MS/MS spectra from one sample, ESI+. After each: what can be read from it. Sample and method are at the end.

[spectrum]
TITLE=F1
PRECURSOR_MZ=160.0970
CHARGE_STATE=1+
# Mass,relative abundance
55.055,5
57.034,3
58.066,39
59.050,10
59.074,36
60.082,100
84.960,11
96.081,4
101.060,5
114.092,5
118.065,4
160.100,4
The ion is C7H14NO3+. (p = 1.00). Elutes at 116 s. Energy setting: 40.
Ranked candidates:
  C[N+](C)(C)C(C=O)CC(=O)O as [M]+ (in silico) 0.06
  C[N+](C)(C)C(CC=O)C(=O)O as [M]+ (in silico) 0.05
  C[N+](C)(C)CCC(=O)C(=O)O as [M]+ (in silico) 0.04
  3-Dehydrocarnitine, C[N+](C)(C)CC(=O)CC(=O)[O-] as [M+H]+ 0.03
  something else 0.82
Assigned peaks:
  55.055 = C4H7+
  58.066 = C3H8N+
  59.050 = C3H7O+
  60.082 = C3H10N+
  96.081 = C6H10N+ loss of CH2O2 + H2O
  101.060 = C5H9O2+ loss of C2H5NO
  114.092 = C6H12NO+ loss of CH2O2

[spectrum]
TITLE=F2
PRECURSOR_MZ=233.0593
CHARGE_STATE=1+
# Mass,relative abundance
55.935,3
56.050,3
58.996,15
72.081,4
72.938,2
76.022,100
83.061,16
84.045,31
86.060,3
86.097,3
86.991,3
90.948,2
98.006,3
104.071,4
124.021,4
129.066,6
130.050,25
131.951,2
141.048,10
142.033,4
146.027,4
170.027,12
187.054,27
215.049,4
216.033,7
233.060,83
The ion is C8H13N2O4S+. Class: Carboxylic acids and derivatives. (p = 1.00). Elutes at 117 s. Energy setting: 40.
Ranked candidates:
  gamma-Glutamylcysteine, NC(CCC(=O)NC(CS)C(=O)O)C(=O)O as [M+H-H2O]+ 0.30
  PyroGlu-Cys, O=C1CCC(C(=O)NC(CS)C(=O)O)N1 as [M+H]+ 0.05
  something else 0.65
Assigned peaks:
  58.996 = C2H3S+
  72.081 = C4H10N+
  76.022 = C2H6NS+
  83.061 = C4H7N2+
  84.045 = C4H6NO+
  104.071 = C4H10NO2+
  124.021 = C6H6NS+
  129.066 = C5H9N2O2+
  130.050 = C5H8NO3+
  141.048 = C6H9N2S+ loss of C2H4O4
  146.027 = C5H8NO2S+ loss of C3H5NO2
  170.027 = C7H8NO2S+ loss of CH5NO2
  187.054 = C7H11N2O2S+ loss of CH2O2
  216.033 = C8H10NO4S+ loss of NH3
  233.060 = precursor

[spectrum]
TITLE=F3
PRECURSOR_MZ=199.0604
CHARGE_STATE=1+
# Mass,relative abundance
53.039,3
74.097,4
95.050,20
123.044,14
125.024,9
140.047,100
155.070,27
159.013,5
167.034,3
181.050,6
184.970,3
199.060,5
Putatively Syringic acid (C9H10O5, [M+H]+): COc1cc(C(=O)O)cc(OC)c1O. Elutes at 118 s. Energy setting: 40.
Assigned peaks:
  53.039 = C4H5+
  95.050 = C6H7O+
  123.044 = C7H7O2+ loss of C2H4O3
  125.024 = C6H5O3+ loss of C3H6O2
  140.047 = C7H8O3+•
  155.070 = C8H11O3+ loss of CO2
  167.034 = C8H7O4+ loss of CH4O
  181.050 = C9H9O4+ loss of H2O
  199.060 = precursor

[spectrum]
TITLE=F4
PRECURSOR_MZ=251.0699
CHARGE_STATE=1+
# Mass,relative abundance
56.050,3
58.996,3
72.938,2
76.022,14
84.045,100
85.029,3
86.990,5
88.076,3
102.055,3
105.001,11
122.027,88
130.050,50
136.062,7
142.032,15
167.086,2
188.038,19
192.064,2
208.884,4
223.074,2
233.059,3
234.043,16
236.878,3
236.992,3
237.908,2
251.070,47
C8H14N2O5S, seen as [M+H]+. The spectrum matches gamma-Glutamylcysteine, SCC(NC(=O)CCC(N)C(=O)O)C(=O)O (MSI level 2). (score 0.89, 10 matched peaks). Elutes at 119 s. Energy setting: 40.
Assigned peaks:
  76.022 = C2H6NS+
  84.045 = C4H6NO+
  86.990 = C3H3OS+
  102.055 = C4H8NO2+ (*CCC(N)C(=O)O)
  105.001 = C3H5O2S+
  122.027 = C3H8NO2S+
  130.050 = C5H8NO3+ (*C(=O)CCC(N)C(=O)O)
  142.032 = C6H8NOS+
  188.038 = C7H10NO3S+ loss of CH5NO2
  234.043 = C8H12NO5S+ loss of NH3
  251.070 = precursor

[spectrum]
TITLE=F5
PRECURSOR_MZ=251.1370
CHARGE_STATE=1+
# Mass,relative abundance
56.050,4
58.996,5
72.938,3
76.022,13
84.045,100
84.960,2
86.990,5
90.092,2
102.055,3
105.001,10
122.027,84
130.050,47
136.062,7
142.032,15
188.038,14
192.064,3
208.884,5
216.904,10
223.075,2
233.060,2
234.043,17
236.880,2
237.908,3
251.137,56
The ion is C11H20N2NaO3+. This ion alone may not settle the call. (p = 0.95). Elutes at 119 s. Energy setting: 40.
Assigned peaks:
  84.045 = C4H6NO+
  130.050 = C5H8NO3+
  251.137 = precursor

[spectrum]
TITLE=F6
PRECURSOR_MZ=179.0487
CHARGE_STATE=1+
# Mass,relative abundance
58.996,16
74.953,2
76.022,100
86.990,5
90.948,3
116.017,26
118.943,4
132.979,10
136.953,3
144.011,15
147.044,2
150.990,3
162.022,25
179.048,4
[M+H]+ of C5H10N2O3S. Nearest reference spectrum Cys-gly, OC(=O)CN=C(O)C(N)CS; the fit is partial, so an isomer is as likely. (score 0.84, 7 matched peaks). Elutes at 120 s. Energy setting: 40.
Assigned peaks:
  58.996 = C2H3S+
  76.022 = C2H6NS+
  86.990 = C3H3OS+ loss of C2H8N2O2
  116.017 = C4H6NOS+ loss of CH5NO2
  144.011 = C5H6NO2S+ loss of H2O + NH3
  162.022 = C5H8NO3S+ loss of NH3
  179.048 = precursor

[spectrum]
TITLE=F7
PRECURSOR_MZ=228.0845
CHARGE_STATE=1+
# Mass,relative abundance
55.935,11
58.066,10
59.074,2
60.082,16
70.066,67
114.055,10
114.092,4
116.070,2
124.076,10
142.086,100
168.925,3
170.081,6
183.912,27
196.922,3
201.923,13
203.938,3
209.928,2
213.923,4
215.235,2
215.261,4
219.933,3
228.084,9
The ion is C8H15NNaO5+. This ion alone may not settle the call. (p = 0.91). Elutes at 120 s. Energy setting: 40.
Assigned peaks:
  58.066 = C3H8N+
  60.082 = C3H10N+
  70.066 = C4H8N+
  114.055 = C5H8NO2+
  114.092 = C6H12NO+
  124.076 = C7H10NO+
  142.086 = C7H12NO2+ loss of CH3NaO3
  170.081 = C8H12NO3+ loss of H3NaO2
  228.084 = precursor

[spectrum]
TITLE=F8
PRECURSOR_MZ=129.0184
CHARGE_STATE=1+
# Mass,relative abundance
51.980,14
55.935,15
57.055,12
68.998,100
The ion is C5H5O4+. (p = 0.91). Elutes at 123 s. Energy setting: 40.
Assigned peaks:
  68.998 = C3HO2+ loss of C2H4O2

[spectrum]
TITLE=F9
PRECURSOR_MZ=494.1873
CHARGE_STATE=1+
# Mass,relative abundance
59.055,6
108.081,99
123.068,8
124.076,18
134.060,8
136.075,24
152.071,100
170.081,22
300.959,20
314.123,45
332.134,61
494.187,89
The ion is C20H32NO13+. Class: Pyridines and derivatives. (p = 1.00). Elutes at 125 s. Energy setting: 40.
Assigned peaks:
  108.081 = C7H10N+
  124.076 = C7H10NO+
  134.060 = C8H8NO+
  136.075 = C8H10NO+
  152.071 = C8H10NO2+
  170.081 = C8H12NO3+
  314.123 = C14H20NO7+
  332.134 = C14H22NO8+
  494.187 = precursor

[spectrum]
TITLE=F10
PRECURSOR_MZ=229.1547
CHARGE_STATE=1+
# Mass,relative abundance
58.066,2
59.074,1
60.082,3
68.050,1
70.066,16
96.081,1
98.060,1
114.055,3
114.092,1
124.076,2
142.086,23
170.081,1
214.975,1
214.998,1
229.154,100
The ion is C11H21N2O3+. (p = 0.99). Elutes at 127 s. Energy setting: 40.
Assigned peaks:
  58.066 = C3H8N+
  60.082 = C3H10N+
  70.066 = C4H8N+
  114.055 = C5H8NO2+
  114.092 = C6H12NO+
  124.076 = C7H10NO+
  142.086 = C7H12NO2+ loss of C4H9NO
  170.081 = C8H12NO3+ loss of C3H9N
  229.154 = precursor

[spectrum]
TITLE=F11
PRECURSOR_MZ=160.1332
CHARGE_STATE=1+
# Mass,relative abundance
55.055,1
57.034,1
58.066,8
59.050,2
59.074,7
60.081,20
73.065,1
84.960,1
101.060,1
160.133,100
The ion is C8H18NO2+. (p = 1.00). Elutes at 129 s. Energy setting: 40.
Assigned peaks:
  58.066 = C3H8N+
  59.050 = C3H7O+
  60.081 = C3H10N+
  160.133 = precursor

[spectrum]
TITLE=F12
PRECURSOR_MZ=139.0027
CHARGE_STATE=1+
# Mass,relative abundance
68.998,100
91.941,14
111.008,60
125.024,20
The ion is C6H3O4+. (p = 0.98). Elutes at 132 s. Energy setting: 40.
Assigned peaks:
  68.998 = C3HO2+ loss of C3H2O2
  111.008 = C5H3O3+ loss of CO

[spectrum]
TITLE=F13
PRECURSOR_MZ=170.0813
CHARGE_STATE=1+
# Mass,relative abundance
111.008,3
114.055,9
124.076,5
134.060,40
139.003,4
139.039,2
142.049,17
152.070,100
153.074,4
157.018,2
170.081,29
The ion is C8H12NO3+. (p = 1.00). Elutes at 135 s. Energy setting: 40.
Assigned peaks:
  114.055 = C5H8NO2+ loss of C3H4O
  124.076 = C7H10NO+ loss of CH2O2
  134.060 = C8H8NO+ loss of 2 H2O
  142.049 = C6H8NO3+ loss of C2H4
  152.070 = C8H10NO2+ loss of H2O
  170.081 = precursor

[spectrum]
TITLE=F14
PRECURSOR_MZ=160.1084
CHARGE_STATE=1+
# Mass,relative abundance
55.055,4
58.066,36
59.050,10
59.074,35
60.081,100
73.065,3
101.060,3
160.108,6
The ion is C6H14N3O2+. (p = 0.99). Elutes at 136 s. Energy setting: 40.
Assigned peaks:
  58.066 = C3H8N+
  59.050 = C3H7O+
  60.081 = C3H10N+
  160.108 = precursor

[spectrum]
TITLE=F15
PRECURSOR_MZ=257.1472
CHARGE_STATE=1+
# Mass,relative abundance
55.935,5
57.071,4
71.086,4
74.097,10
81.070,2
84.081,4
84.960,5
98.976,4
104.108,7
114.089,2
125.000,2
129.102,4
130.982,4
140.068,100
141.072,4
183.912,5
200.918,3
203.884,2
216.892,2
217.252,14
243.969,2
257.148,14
The ion is C10H22N2NaO4+. (p = 0.97). Elutes at 147 s. Energy setting: 40.
Assigned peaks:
  71.086 = C5H11+
  74.097 = C4H12N+
  104.108 = C5H14NO+
  129.102 = C6H13N2O+
  140.068 = C5H11NNaO2+
  257.148 = precursor

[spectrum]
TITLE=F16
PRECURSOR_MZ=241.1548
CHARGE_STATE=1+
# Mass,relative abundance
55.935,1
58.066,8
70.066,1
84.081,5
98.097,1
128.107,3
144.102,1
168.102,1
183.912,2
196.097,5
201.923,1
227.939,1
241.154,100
The ion is C12H21N2O3+. Class: Carboxylic acids and derivatives. (p = 1.00). Elutes at 149 s. Energy setting: 40.
Ranked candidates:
  N,N-dimethyl-prolyl-proline, C[N+]1(C)CCCC1C(=O)N1CCCC1C(=O)O as [M]+ 0.30
  CN(C)CCC=CC(=O)N1CCCC1C(=O)O as [M+H]+ (in silico) 0.03
  something else 0.67
Assigned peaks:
  58.066 = C3H8N+
  70.066 = C4H8N+
  84.081 = C5H10N+
  98.097 = C6H12N+
  128.107 = C7H14NO+
  144.102 = C7H14NO2+ loss of C5H7NO
  168.102 = C9H14NO2+ loss of C3H7NO
  196.097 = C10H14NO3+ loss of C2H7N
  241.154 = precursor

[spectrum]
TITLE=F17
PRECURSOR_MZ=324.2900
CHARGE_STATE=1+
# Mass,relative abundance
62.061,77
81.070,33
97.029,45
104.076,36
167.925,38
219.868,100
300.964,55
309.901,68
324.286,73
[M+H]+ of NAE 18:2, C20H37NO2 (rule-based lipid annotation). Elutes at 151 s. Energy setting: 40.
Assigned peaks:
  62.061 = C2H8NO+
  81.070 = C6H9+
  97.029 = C5H5O2+

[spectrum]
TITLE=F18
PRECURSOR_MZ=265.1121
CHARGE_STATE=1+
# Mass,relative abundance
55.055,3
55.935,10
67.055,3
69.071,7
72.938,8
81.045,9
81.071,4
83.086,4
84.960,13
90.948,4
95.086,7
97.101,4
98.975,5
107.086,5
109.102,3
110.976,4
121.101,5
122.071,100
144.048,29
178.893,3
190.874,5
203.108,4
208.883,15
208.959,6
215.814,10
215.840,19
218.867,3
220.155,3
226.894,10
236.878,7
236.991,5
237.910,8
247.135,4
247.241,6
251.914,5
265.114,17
The ion is C12H17N4OS+. Class: Diazines. (p = 0.96). Elutes at 157 s. Energy setting: 40.
Assigned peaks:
  69.071 = C5H9+
  81.045 = C4H5N2+
  83.086 = C6H11+
  95.086 = C7H11+
  107.086 = C8H11+
  121.101 = C9H13+
  122.071 = C6H8N3+
  144.048 = C6H10NOS+
  265.114 = precursor

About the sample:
Organism or sample type: Triticum aestivum
MS platform: Thermo Q Exactive HF-X Orbitrap
Extract: 80% methanol
Strain: Zhengmai 7698
Method: positive polarity, C18
Material: grain
This injection: sample source: wheat grains; cultivar: ZM7698
Study: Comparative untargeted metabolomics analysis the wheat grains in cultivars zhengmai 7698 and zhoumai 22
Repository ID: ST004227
